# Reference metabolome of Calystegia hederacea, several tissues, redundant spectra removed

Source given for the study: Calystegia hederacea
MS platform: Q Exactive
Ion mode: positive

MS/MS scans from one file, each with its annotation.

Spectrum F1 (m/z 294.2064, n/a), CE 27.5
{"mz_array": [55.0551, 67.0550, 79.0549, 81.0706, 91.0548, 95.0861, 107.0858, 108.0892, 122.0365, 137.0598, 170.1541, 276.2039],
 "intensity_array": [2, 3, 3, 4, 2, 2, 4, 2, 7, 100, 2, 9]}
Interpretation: Ion formula C17H28NO3+; adduct and structure open.
Fragment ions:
137.0598 C8H9O2+

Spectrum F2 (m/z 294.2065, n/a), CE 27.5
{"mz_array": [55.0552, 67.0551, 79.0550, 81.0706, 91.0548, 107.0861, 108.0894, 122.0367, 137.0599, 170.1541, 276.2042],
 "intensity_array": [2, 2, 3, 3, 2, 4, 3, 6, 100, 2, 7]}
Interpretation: Ion formula C17H28NO3+; adduct and structure open.
Fragment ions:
137.0599 C8H9O2+

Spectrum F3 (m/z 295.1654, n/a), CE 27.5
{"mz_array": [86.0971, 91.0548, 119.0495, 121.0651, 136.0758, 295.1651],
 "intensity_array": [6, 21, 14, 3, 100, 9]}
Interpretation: [M+H]+ of C15H22N2O4: H-Tyr-Leu-OH, CC(C)CC(NC(=O)C(N)Cc1ccc(O)cc1)C(=O)O, or an isomer much like it.
Fragment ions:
86.0971 C5H12N+
91.0548 C7H7+
119.0495 C8H7O+
136.0758 C8H10NO+
295.1651 precursor
Chance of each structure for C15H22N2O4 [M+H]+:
H-Tyr-Leu-OH, CC(C)CC(NC(=O)C(N)Cc1ccc(O)cc1)C(=O)O, p=40%
H-Tyr-Ile-OH, CCC(C)C(NC(=O)C(N)Cc1ccc(O)cc1)C(=O)O, p=9%
something else, p=51%

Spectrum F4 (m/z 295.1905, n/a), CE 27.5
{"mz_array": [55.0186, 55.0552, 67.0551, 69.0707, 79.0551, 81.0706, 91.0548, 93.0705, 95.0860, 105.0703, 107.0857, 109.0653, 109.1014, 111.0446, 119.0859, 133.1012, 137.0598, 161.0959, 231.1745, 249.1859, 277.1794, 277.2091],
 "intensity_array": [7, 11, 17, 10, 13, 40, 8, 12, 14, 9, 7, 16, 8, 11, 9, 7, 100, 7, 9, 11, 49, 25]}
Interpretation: Ion formula C17H27O4+; adduct and structure open.
Fragment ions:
55.0186 C3H3O+
55.0552 C4H7+
67.0551 C5H7+
69.0707 C5H9+
79.0551 C6H7+
81.0706 C6H9+
91.0548 C7H7+
93.0705 C7H9+
95.0860 C7H11+
105.0703 C8H9+
107.0857 C8H11+
109.0653 C7H9O+
109.1014 C8H13+
111.0446 C6H7O2+
119.0859 C9H11+
133.1012 C10H13+
137.0598 C8H9O2+
161.0959 C11H13O+
231.1745 C16H23O+ (loss of CH2O2 + H2O)
249.1859 C16H25O2+ (loss of CH2O2)

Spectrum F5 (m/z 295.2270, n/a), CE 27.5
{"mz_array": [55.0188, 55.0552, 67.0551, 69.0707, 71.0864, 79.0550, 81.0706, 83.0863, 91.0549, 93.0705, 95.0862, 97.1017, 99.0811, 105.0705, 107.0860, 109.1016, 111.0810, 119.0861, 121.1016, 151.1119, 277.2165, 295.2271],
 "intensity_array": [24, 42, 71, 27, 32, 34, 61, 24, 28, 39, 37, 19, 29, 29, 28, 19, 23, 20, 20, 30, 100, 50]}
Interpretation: Ion formula C18H31O3+; adduct and structure open.
Fragment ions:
55.0188 C3H3O+
55.0552 C4H7+
67.0551 C5H7+
69.0707 C5H9+
71.0864 C5H11+
79.0550 C6H7+
81.0706 C6H9+
83.0863 C6H11+
91.0549 C7H7+
93.0705 C7H9+
95.0862 C7H11+
97.1017 C7H13+
99.0811 C6H11O+
105.0705 C8H9+
107.0860 C8H11+
109.1016 C8H13+
111.0810 C7H11O+
119.0861 C9H11+
121.1016 C9H13+
151.1119 C10H15O+
277.2165 C18H29O2+ (loss of H2O)
295.2271 precursor

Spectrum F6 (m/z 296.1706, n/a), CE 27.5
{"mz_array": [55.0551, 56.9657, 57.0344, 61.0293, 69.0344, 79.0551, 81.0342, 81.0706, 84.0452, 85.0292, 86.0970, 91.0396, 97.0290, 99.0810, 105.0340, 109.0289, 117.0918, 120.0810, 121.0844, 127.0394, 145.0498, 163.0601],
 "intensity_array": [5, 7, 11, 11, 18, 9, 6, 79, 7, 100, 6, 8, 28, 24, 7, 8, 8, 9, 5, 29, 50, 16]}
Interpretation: Likely formula C12H22O7 ([M+NH4]+, ion C12H26NO7+). Class: Organooxygen compounds.
Fragment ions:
55.0551 C4H7+
57.0344 C3H5O+
61.0293 C2H5O2+
69.0344 C4H5O+
79.0551 C6H7+
81.0342 C5H5O+
81.0706 C6H9+
85.0292 C4H5O2+
91.0396 C3H7O3+
97.0290 C5H5O2+
99.0810 C6H11O+
105.0340 C7H5O+
109.0289 C6H5O2+
117.0918 C6H13O2+
127.0394 C6H7O3+
145.0498 C6H9O4+
163.0601 C6H11O5+
Chance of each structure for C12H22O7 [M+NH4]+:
OCC1OC(OC2CCC(O)CC2)C(O)C(O)C1O, p=7%
OCC1OC(OC2CCCCC2O)C(O)C(O)C1O (in silico), p=6%
something else, p=87%

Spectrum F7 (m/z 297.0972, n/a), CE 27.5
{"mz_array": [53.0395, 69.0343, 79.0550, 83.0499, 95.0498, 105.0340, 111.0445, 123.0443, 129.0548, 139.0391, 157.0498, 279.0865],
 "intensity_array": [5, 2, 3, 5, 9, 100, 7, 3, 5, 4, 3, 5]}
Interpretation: Ion formula C14H17O7+; adduct and structure open.
Fragment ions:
53.0395 C4H5+
83.0499 C5H7O+
95.0498 C6H7O+
105.0340 C7H5O+
111.0445 C6H7O2+
129.0548 C6H9O3+
279.0865 C14H15O6+ (loss of H2O)

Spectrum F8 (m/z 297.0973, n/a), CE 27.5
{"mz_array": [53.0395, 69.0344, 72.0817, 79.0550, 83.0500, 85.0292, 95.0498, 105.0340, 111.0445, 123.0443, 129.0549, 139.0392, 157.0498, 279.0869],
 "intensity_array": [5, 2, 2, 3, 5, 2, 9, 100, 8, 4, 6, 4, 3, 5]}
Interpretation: Ion formula C14H17O7+; adduct and structure open.
Fragment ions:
53.0395 C4H5+
83.0500 C5H7O+
95.0498 C6H7O+
105.0340 C7H5O+
111.0445 C6H7O2+
129.0549 C6H9O3+
279.0869 C14H15O6+ (loss of H2O)

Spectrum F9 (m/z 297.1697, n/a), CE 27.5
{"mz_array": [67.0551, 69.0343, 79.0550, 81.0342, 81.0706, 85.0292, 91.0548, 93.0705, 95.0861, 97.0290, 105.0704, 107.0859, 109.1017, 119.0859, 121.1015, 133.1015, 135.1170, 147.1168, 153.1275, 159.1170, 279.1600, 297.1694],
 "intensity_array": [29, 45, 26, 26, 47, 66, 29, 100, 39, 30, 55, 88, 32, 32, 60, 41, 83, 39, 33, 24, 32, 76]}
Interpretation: Ion formula C16H25O5+; adduct and structure open.
Fragment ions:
67.0551 C5H7+
69.0343 C4H5O+
79.0550 C6H7+
81.0342 C5H5O+
81.0706 C6H9+
85.0292 C4H5O2+
91.0548 C7H7+
93.0705 C7H9+
95.0861 C7H11+
97.0290 C5H5O2+
105.0704 C8H9+
107.0859 C8H11+
109.1017 C8H13+
119.0859 C9H11+
121.1015 C9H13+
133.1015 C10H13+
135.1170 C10H15+
147.1168 C11H15+
153.1275 C10H17O+
159.1170 C12H15+
279.1600 C16H23O4+ (loss of H2O)
297.1694 precursor

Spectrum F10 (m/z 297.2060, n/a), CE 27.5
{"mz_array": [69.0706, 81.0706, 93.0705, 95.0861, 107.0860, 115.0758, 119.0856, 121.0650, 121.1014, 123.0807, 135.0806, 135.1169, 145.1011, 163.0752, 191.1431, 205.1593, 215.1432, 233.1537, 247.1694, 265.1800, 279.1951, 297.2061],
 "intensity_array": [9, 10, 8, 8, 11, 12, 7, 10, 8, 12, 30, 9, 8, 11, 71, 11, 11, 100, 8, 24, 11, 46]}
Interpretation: Ion formula C17H29O4+; adduct and structure open.
Fragment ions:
69.0706 C5H9+
81.0706 C6H9+
93.0705 C7H9+
95.0861 C7H11+
107.0860 C8H11+
115.0758 C6H11O2+
119.0856 C9H11+
121.0650 C8H9O+
121.1014 C9H13+
123.0807 C8H11O+
135.0806 C9H11O+
135.1169 C10H15+
145.1011 C11H13+
163.0752 C10H11O2+
191.1431 C13H19O+
205.1593 C14H21O+ (loss of C3H8O3)
215.1432 C15H19O+ (loss of C2H10O3)
233.1537 C15H21O2+ (loss of C2H8O2)
247.1694 C16H23O2+ (loss of CH6O2)
265.1800 C16H25O3+ (loss of CH4O)
297.2061 precursor

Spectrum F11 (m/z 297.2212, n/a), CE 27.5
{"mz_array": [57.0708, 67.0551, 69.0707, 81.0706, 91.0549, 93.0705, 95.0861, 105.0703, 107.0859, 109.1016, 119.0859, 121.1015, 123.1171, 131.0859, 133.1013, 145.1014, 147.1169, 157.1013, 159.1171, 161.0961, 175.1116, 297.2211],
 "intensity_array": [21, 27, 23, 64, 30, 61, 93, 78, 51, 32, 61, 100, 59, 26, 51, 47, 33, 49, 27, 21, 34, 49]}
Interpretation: Ion formula C21H29O+; adduct and structure open.
Fragment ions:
57.0708 C4H9+
67.0551 C5H7+
69.0707 C5H9+
81.0706 C6H9+
91.0549 C7H7+
93.0705 C7H9+
95.0861 C7H11+
105.0703 C8H9+
107.0859 C8H11+
109.1016 C8H13+
119.0859 C9H11+
121.1015 C9H13+
123.1171 C9H15+
131.0859 C10H11+
133.1013 C10H13+
145.1014 C11H13+
147.1169 C11H15+
157.1013 C12H13+
159.1171 C12H15+
161.0961 C11H13O+
175.1116 C12H15O+
297.2211 precursor

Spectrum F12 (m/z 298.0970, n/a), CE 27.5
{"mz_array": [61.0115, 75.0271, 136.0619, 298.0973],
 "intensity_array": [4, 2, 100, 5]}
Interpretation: [M+H]+ of 5'-methylthioadenosine (C11H15N5O3S); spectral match. CSCC1OC(n2cnc3c(N)ncnc32)C(O)C1O.
Fragment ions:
61.0115 C2H5S+
75.0271 C3H7S+
136.0619 C5H6N5+ protonated adenine
298.0973 precursor

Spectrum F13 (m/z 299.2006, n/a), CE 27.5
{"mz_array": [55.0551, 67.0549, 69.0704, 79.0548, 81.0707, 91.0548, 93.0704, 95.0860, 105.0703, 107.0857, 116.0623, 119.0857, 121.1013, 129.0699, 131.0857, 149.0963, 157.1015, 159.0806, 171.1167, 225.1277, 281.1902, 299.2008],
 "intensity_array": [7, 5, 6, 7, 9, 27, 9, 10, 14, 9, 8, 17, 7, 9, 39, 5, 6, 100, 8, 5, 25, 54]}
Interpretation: Ion formula C20H27O2+; adduct and structure open.
Fragment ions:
55.0551 C4H7+
67.0549 C5H7+
69.0704 C5H9+
79.0548 C6H7+
81.0707 C6H9+
91.0548 C7H7+
93.0704 C7H9+
95.0860 C7H11+
105.0703 C8H9+
107.0857 C8H11+
119.0857 C9H11+
121.1013 C9H13+
129.0699 C10H9+
131.0857 C10H11+
149.0963 C10H13O+
157.1015 C12H13+
159.0806 C11H11O+
171.1167 C13H15+
225.1277 C16H17O+ (loss of C4H10O)
281.1902 C20H25O+ (loss of H2O)
299.2008 precursor

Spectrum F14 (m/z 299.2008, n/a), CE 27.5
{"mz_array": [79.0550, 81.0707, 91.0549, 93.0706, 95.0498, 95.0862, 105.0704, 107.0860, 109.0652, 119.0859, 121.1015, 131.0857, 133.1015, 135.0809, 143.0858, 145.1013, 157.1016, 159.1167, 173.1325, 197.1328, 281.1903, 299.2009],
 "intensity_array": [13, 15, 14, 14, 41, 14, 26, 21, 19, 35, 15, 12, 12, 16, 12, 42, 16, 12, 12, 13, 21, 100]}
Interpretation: Ion formula C20H27O2+; adduct and structure open.
Fragment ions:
79.0550 C6H7+
81.0707 C6H9+
91.0549 C7H7+
93.0706 C7H9+
95.0498 C6H7O+
95.0862 C7H11+
105.0704 C8H9+
107.0860 C8H11+
109.0652 C7H9O+
119.0859 C9H11+
121.1015 C9H13+
131.0857 C10H11+
133.1015 C10H13+
135.0809 C9H11O+
143.0858 C11H11+
145.1013 C11H13+
157.1016 C12H13+
159.1167 C12H15+
173.1325 C13H17+
197.1328 C15H17+
281.1903 C20H25O+ (loss of H2O)
299.2009 precursor

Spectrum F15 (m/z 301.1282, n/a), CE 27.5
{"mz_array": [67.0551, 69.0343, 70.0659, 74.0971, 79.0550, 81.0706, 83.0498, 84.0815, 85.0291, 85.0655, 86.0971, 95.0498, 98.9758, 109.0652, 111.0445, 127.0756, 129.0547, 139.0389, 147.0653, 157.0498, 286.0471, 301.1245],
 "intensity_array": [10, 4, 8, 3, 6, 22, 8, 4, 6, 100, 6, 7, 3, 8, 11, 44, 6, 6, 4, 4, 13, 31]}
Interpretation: Ion formula C14H21O7+; adduct and structure open.
Fragment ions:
67.0551 C5H7+
69.0343 C4H5O+
79.0550 C6H7+
81.0706 C6H9+
83.0498 C5H7O+
85.0291 C4H5O2+
85.0655 C5H9O+
95.0498 C6H7O+
109.0652 C7H9O+
111.0445 C6H7O2+
127.0756 C7H11O2+
129.0547 C6H9O3+
139.0389 C7H7O3+
157.0498 C7H9O4+

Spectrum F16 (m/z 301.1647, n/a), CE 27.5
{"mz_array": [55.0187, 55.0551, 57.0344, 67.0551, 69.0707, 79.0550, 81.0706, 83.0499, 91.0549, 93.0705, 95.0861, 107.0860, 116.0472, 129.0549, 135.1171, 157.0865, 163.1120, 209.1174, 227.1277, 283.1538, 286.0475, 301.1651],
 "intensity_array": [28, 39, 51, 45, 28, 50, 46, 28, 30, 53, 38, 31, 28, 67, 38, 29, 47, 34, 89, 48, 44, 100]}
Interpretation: Ion C15H25O6+; neutral C15H24O6, RDBE 4; structure open.
Fragment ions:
55.0187 C3H3O+
55.0551 C4H7+
57.0344 C3H5O+
67.0551 C5H7+
69.0707 C5H9+
79.0550 C6H7+
81.0706 C6H9+
83.0499 C5H7O+
91.0549 C7H7+
93.0705 C7H9+
95.0861 C7H11+
107.0860 C8H11+
129.0549 C6H9O3+
135.1171 C10H15+
157.0865 C8H13O3+
163.1120 C11H15O+
209.1174 C12H17O3+ (loss of C3H8O3)
227.1277 C12H19O4+ (loss of C3H6O2)
283.1538 C15H23O5+ (loss of H2O)
301.1651 precursor

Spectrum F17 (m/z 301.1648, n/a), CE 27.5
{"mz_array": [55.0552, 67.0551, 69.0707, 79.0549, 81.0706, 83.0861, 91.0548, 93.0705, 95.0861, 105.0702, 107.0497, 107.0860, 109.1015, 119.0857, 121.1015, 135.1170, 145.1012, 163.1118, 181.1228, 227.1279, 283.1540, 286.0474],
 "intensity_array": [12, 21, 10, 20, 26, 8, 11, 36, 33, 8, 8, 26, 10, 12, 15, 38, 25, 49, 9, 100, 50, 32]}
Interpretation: Likely formula C15H24O6 ([M+H]+, ion C15H25O6+).
Fragment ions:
55.0552 C4H7+
67.0551 C5H7+
69.0707 C5H9+
79.0549 C6H7+
81.0706 C6H9+
83.0861 C6H11+
91.0548 C7H7+
93.0705 C7H9+
95.0861 C7H11+
105.0702 C8H9+
107.0497 C7H7O+
107.0860 C8H11+
109.1015 C8H13+
119.0857 C9H11+
121.1015 C9H13+
135.1170 C10H15+
145.1012 C11H13+
163.1118 C11H15O+
181.1228 C11H17O2+
227.1279 C12H19O4+ (loss of C3H6O2)
283.1540 C15H23O5+ (loss of H2O)

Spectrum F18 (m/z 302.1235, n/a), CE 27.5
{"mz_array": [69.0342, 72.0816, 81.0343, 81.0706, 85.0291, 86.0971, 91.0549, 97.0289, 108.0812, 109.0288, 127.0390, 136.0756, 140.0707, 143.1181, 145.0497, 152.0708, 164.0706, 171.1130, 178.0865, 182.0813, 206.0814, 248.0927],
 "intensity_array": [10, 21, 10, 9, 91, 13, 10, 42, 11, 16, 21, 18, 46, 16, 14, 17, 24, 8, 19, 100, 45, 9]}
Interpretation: Likely formula C13H19NO7 ([M+H]+, ion C13H20NO7+).
Fragment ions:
69.0342 C4H5O+
72.0816 C4H10N+
81.0343 C5H5O+
81.0706 C6H9+
85.0291 C4H5O2+
86.0971 C5H12N+
91.0549 C7H7+
97.0289 C5H5O2+
108.0812 C7H10N+
109.0288 C6H5O2+
127.0390 C6H7O3+
136.0756 C8H10NO+
140.0707 C7H10NO2+
145.0497 C6H9O4+
152.0708 C8H10NO2+
164.0706 C9H10NO2+
178.0865 C10H12NO2+
182.0813 C9H12NO3+
206.0814 C11H12NO3+ (loss of C2H8O4)
248.0927 C13H14NO4+ (loss of 3 H2O)
Chance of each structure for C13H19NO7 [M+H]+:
CCC1=C(C)C(=O)N(C2OC(CO)C(O)C(O)C2O)C1=O, p=35%
something else, p=65%

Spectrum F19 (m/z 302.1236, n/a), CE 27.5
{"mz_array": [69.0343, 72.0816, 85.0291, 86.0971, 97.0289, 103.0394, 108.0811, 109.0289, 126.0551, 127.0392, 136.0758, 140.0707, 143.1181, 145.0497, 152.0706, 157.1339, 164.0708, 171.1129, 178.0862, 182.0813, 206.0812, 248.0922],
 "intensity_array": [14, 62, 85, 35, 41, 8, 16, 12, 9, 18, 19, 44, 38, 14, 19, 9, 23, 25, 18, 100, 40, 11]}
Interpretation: Likely formula C13H19NO7 ([M+H]+, ion C13H20NO7+).
Fragment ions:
69.0343 C4H5O+
72.0816 C4H10N+
85.0291 C4H5O2+
86.0971 C5H12N+
97.0289 C5H5O2+
103.0394 C4H7O3+
108.0811 C7H10N+
109.0289 C6H5O2+
126.0551 C6H8NO2+
127.0392 C6H7O3+
136.0758 C8H10NO+
140.0707 C7H10NO2+
145.0497 C6H9O4+
152.0706 C8H10NO2+
164.0708 C9H10NO2+
178.0862 C10H12NO2+
182.0813 C9H12NO3+
206.0812 C11H12NO3+ (loss of C2H8O4)
248.0922 C13H14NO4+ (loss of 3 H2O)
Chance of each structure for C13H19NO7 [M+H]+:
CCC1=C(C)C(=O)N(C2OC(CO)C(O)C(O)C2O)C1=O, p=26%
something else, p=74%

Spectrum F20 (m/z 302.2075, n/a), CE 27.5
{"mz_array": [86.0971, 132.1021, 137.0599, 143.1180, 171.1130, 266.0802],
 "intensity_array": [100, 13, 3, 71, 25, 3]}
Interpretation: Likely formula C14H27N3O4 ([M+H]+, ion C14H28N3O4+).
Fragment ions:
86.0971 C5H12N+
132.1021 C6H14NO2+
143.1180 C7H15N2O+
171.1130 C8H15N2O2+
Chance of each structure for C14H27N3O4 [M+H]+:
Gly-Ile-Ile, CCC(C)C(NC(=O)C(NC(=O)CN)C(C)CC)C(=O)O, p=17%
Gly-Leu-Ile, CCC(C)C(NC(=O)C(CC(C)C)NC(=O)CN)C(=O)O, p=5%
Gly-Ile-Leu, CCC(C)C(NC(=O)CN)C(=O)NC(CC(C)C)C(=O)O, p=4%
something else, p=74%

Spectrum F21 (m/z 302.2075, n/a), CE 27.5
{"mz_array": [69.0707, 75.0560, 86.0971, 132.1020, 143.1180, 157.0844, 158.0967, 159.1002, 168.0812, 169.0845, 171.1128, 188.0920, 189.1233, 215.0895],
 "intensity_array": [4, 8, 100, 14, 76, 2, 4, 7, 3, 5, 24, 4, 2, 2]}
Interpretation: Likely formula C14H27N3O4 ([M+H]+, ion C14H28N3O4+).
Fragment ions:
69.0707 C5H9+
75.0560 C2H7N2O+
86.0971 C5H12N+
132.1020 C6H14NO2+
143.1180 C7H15N2O+
158.0967 C11H12N+
171.1128 C8H15N2O2+
Chance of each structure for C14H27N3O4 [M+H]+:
Gly-Ile-Ile, CCC(C)C(NC(=O)C(NC(=O)CN)C(C)CC)C(=O)O, p=17%
Gly-Leu-Ile, CCC(C)C(NC(=O)C(CC(C)C)NC(=O)CN)C(=O)O, p=5%
Gly-Ile-Leu, CCC(C)C(NC(=O)CN)C(=O)NC(CC(C)C)C(=O)O, p=4%
something else, p=74%

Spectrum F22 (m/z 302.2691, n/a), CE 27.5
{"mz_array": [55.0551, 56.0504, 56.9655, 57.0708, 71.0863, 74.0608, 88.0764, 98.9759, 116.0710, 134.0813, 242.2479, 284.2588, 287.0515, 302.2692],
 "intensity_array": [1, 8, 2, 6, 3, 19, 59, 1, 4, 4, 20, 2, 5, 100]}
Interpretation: Ion formula C17H36NO3+; adduct and structure open.
Fragment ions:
56.0504 C3H6N+
57.0708 C4H9+
71.0863 C5H11+
74.0608 C3H8NO+
88.0764 C4H10NO+
116.0710 C5H10NO2+
134.0813 C5H12NO3+
242.2479 C15H32NO+ (loss of C2H4O2)
302.2692 precursor

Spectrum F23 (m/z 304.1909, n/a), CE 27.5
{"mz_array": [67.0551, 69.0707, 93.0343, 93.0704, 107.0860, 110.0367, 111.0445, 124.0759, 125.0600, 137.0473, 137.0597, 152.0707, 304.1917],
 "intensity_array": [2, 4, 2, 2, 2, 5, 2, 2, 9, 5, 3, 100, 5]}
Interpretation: Ion formula C18H26NO3+; adduct and structure open.
Fragment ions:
125.0600 C7H9O2+
152.0707 C8H10NO2+
304.1917 precursor

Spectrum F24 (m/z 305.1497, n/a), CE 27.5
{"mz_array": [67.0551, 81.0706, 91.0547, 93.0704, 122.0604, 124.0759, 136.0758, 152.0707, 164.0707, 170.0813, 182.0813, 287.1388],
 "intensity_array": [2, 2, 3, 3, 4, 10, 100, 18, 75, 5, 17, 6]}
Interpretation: Ion formula C16H21N2O4+; adduct and structure open.
Fragment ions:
122.0604 C7H8NO+
124.0759 C7H10NO+
136.0758 C8H10NO+
152.0707 C8H10NO2+
164.0707 C9H10NO2+
170.0813 C8H12NO3+
182.0813 C9H12NO3+
287.1388 C16H19N2O3+ (loss of H2O)

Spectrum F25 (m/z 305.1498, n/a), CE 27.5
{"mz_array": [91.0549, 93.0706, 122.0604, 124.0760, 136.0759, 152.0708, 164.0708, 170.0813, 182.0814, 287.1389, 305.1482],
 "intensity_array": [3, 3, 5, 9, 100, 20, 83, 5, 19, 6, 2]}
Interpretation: Ion formula C16H21N2O4+; adduct and structure open. Class: Pyridines and derivatives.
Fragment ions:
122.0604 C7H8NO+
124.0760 C7H10NO+
136.0759 C8H10NO+
152.0708 C8H10NO2+
164.0708 C9H10NO2+
170.0813 C8H12NO3+
182.0814 C9H12NO3+
287.1389 C16H19N2O3+ (loss of H2O)
305.1482 precursor
